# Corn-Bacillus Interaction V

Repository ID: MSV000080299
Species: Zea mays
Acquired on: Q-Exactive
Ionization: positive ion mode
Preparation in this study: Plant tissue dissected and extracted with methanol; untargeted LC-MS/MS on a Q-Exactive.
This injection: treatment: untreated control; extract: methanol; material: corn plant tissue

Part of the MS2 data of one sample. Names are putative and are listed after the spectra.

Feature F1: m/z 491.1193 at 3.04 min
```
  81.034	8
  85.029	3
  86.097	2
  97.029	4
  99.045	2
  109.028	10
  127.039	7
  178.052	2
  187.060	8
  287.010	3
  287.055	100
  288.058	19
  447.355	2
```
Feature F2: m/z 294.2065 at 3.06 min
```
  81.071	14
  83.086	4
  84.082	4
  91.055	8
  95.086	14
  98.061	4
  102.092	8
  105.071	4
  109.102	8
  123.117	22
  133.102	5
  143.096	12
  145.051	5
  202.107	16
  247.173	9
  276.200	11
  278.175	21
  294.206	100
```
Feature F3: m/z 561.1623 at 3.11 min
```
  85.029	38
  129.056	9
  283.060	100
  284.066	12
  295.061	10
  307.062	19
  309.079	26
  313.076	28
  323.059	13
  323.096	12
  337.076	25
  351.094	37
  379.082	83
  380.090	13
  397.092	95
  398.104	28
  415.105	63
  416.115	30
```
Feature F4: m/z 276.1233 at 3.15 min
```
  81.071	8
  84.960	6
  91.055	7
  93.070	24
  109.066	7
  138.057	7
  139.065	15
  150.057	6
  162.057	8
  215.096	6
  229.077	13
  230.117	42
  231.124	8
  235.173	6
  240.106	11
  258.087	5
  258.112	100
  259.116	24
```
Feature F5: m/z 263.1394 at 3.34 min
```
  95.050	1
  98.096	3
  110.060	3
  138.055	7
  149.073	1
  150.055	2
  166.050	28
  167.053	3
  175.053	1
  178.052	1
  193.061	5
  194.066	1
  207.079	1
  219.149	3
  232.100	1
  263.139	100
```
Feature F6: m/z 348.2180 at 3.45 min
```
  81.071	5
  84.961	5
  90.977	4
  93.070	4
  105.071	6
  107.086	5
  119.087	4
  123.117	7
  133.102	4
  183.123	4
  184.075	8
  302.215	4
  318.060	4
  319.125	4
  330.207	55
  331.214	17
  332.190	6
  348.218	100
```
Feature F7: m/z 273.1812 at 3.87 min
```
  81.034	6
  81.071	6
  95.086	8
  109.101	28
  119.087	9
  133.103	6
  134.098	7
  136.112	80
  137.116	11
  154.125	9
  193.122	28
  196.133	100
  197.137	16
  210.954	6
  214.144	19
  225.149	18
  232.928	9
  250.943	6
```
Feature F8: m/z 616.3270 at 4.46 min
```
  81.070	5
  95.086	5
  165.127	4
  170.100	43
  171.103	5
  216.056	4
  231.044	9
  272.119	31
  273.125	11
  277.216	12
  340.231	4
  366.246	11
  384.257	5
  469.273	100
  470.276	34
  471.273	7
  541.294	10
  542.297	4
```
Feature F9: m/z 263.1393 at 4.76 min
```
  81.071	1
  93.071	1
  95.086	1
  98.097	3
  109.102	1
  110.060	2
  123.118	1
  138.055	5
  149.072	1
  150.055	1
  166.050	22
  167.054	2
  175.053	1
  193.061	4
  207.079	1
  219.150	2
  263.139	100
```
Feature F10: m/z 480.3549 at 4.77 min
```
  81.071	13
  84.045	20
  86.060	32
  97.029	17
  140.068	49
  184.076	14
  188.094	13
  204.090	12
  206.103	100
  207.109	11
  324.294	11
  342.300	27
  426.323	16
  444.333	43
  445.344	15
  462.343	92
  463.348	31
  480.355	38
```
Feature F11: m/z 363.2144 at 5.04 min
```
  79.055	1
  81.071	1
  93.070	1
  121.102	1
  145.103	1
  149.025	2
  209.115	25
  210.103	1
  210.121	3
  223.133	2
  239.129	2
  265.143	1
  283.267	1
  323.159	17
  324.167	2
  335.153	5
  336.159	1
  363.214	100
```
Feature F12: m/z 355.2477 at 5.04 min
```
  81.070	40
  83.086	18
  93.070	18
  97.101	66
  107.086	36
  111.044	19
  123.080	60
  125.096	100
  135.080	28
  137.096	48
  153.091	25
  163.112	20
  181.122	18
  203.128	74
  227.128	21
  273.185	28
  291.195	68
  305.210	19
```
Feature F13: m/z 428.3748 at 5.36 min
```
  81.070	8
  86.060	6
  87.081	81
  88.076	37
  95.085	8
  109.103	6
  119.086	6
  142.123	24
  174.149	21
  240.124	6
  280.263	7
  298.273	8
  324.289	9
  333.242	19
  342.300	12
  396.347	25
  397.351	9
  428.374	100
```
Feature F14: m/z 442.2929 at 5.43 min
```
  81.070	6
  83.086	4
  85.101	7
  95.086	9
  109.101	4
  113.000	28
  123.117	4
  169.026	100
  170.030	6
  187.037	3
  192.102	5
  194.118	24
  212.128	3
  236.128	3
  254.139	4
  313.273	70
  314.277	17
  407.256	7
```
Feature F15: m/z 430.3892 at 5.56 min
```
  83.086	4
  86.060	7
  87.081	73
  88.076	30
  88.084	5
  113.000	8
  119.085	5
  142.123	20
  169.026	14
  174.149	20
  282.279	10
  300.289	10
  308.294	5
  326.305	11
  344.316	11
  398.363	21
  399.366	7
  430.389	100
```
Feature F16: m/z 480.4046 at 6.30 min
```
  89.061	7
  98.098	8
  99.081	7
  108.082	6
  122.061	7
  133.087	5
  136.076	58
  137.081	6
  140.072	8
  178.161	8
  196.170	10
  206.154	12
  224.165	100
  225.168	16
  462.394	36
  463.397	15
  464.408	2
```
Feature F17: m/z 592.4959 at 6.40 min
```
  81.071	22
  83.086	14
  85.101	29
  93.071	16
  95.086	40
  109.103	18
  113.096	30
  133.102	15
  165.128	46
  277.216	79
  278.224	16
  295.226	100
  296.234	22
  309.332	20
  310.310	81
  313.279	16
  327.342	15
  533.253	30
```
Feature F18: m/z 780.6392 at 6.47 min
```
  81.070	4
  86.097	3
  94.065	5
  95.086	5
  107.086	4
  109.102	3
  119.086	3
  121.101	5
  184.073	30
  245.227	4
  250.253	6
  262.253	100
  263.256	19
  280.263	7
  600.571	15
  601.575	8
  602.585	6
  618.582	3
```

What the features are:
F1 (491.1193): Main product ions: 287.055 C15H11O6+, 187.060 C8H11O5+, 127.039 C6H7O3+, 109.028 C6H5O2+. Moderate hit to kaempferol-O-acetylhexoside, CC(=O)OCC1OC(Oc2c(-c3ccc(O)cc3)oc3cc(O)cc(O)c3c2=O)C(O)C(O)C1O; C23H22O12 as [M+H]+. The formula is firmer than the structure. (Phenylpropanoids and polyketides > Flavonoids)
F2 (294.2065): Main product ions: 278.175 C16H24NO3+, 123.117 C9H15+, 109.102 C8H13+, 102.092 C5H12NO+, 95.086 C7H11+, 81.071 C6H9+. Composition C17H28NO3+; not identified further.
Chance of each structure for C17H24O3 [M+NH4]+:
- 21% Onchidal, C=C1CCCC(C)(C)C1CC=C(C=O)C=COC(C)=O
- 79% something else
F3 (561.1623): Composition C27H29O13+; not identified further. Class: Flavonoids.
F4 (276.1233): Ion C15H18NO4+, likely [M+H]+ of C15H17NO4; structure open.
F5 (263.1394): Fragments: 166.050 C8H8NO3+, 138.055 C7H8NO2+. Composition C14H19N2O3+; not identified further. Class: Benzodiazepines.
F6 (348.2180): Peaks explained: 330.207 C20H28NO3+, 184.075 C12H10NO+. Composition C20H30NO4+; not identified further.
F7 (273.1812): Ion C13H25N2O4+, likely [M+NH4]+ of C13H21NO4; structure open.
F8 (616.3270): No confident match or formula.
F9 (263.1393): Composition C14H19N2O3+; not identified further. Class: Benzodiazepines.
F10 (480.3549): Ion C24H50NO8+, likely [M+H]+ of C24H49NO8; structure open.
F11 (363.2144): Composition C19H32NaO5+; not identified further. Another ion of the same compound would help confirm this.
F12 (355.2477): Ion C20H35O5+, likely [M+H]+ of C20H34O5; structure open.
F13 (428.3748): Composition C25H50NO4+; not identified further.
F14 (442.2929): Peaks explained: 313.273 C19H37O3+, 194.118 C11H16NO2+, 169.026 C4H10O5P+, 113.000 CH6O4P+. Composition C20H45NO7P+; not identified further. Class: Glycerophospholipids.
F15 (430.3892): Best ion formula, uncertain: C25H52NO4+.
F16 (480.4046): Composition C29H54NO4+; not identified further.
F17 (592.4959): Composition C36H66NO5+; not identified further.
F18 (780.6392): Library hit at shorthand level: HexCer 18:2;O2/22:1 | C46H85NO8 | [M+H]+. (hexosylceramide)
